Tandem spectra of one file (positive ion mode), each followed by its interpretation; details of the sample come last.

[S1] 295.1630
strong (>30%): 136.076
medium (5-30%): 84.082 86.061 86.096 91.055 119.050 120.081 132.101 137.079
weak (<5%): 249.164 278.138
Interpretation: C15H22N2O4, [M+H]+: H-Tyr-Leu-OH or an isomer (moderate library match). CC(C)CC(NC(=O)C(N)Cc1ccc(O)cc1)C(=O)O The isomer H-Tyr-Ile-OH (CCC(C)C(NC(=O)C(N)Cc1ccc(O)cc1)C(=O)O) fits about as well. Class: Organic acids and derivatives / Carboxylic acids and derivatives. Retention 1.3 min.
Fragment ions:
- m/z 84.082 C5H10N+
- m/z 86.096 C5H12N+
- m/z 91.055 C7H7+
- m/z 119.050 C8H7O+
- m/z 136.076 C8H10NO+
- m/z 278.138 C15H20NO4+ (loss of NH3)

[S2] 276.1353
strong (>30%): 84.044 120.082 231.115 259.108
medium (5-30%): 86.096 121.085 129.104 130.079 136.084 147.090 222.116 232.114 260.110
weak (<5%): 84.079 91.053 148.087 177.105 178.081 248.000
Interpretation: The ion is C14H18N3O3+. Likely class: Carboxylic acids and derivatives. Estimated probability 1.00. Retention 1.2 min.
Fragment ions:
- m/z 84.044 C4H6NO+
- m/z 86.096 C5H12N+
- m/z 91.053 C7H7+
- m/z 148.087 C8H10N3+
- m/z 231.115 C13H15N2O2+ (loss of CH3NO)
- m/z 259.108 C14H15N2O3+ (loss of NH3)
Candidates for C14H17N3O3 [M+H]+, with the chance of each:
- Cyclo(S-Phe-S-Gln), NC(=O)CCC1NC(=O)C(Cc2ccccc2)NC1=O (0.30)
- not listed (0.70)

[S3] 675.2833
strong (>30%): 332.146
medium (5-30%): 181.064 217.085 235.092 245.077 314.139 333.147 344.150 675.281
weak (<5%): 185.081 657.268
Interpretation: C27H43N6O14+; most likely C27H42N6O14 as [M+H]+. No structure assigned. Likely class: Polypeptides. Estimated probability 0.91. Retention 1.2 min.
Fragment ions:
- m/z 185.081 C9H13O4+
- m/z 235.092 C8H15N2O6+
- m/z 675.281 precursor
Candidates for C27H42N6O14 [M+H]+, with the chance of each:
- CC(C)C(NC(=O)C(CC(=O)O)NC(=O)C(N)CCC(=O)O)C(=O)N1CCCC1C(=O)NC(CO)C(=O)NC(CCC(=O)O)C(=O)O (in silico) (0.11)
- CC(C)C(NC(=O)C(CCC(=O)O)NC(=O)C(N)CC(=O)O)C(=O)N1CCCC1C(=O)NC(CO)C(=O)NC(CCC(=O)O)C(=O)O (in silico) (0.04)
- not listed (0.85)

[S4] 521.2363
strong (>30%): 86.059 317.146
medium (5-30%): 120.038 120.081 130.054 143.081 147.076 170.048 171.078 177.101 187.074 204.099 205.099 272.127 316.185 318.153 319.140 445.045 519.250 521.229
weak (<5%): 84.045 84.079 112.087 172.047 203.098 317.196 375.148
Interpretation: C23H33N6O8+; most likely C23H32N6O8 as [M+H]+. No structure assigned. Estimated probability 0.93. Retention 1.3 min.
Fragment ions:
- m/z 84.045 C4H6NO+
- m/z 86.059 C4H8NO+
- m/z 112.087 C5H10N3+
- m/z 143.081 C6H11N2O2+
- m/z 171.078 C7H11N2O3+
- m/z 204.099 C7H14N3O4+
- m/z 205.099 C11H13N2O2+
- m/z 317.146 C12H21N4O6+
- m/z 375.148 C21H19N4O3+
Candidates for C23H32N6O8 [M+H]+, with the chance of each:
- NCC(=O)NC(Cc1ccccc1)C(=O)N1CC(O)CC1C(=O)NCC(=O)NC(CCC(N)=O)C(=O)O (in silico) (0.21)
- not listed (0.79)

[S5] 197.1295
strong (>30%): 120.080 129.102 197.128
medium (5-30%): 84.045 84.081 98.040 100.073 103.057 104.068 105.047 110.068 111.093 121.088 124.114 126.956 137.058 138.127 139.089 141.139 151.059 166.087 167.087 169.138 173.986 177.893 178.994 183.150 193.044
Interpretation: The ion is C10H17N2O2+. May be an in-source fragment. Estimated probability 0.92. Retention 1.1 min.
Fragment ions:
- m/z 84.045 C4H6NO+
- m/z 84.081 C5H10N+
- m/z 111.093 C6H11N2+ (loss of C4H6O2)
- m/z 129.102 C6H13N2O+ (loss of C4H4O)
- m/z 138.127 C9H16N+ (loss of CHNO2)
- m/z 141.139 C8H17N2+ (loss of C2O2)
- m/z 166.087 C9H12NO2+ (loss of CH5N)
- m/z 197.128 precursor

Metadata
Species named by the depositors: Homo sapiens
Acquired on: maXis
Run details: strain: Lactobacillus crispatus MV-3A-US; method: C18 reverse phase, positive ESI, maXis Impact HD; extract: SPE, 100% methanol elution; material: culture supernatant; medium: brain heart infusion broth; setting: aerobic
Title: HMP cultures full set
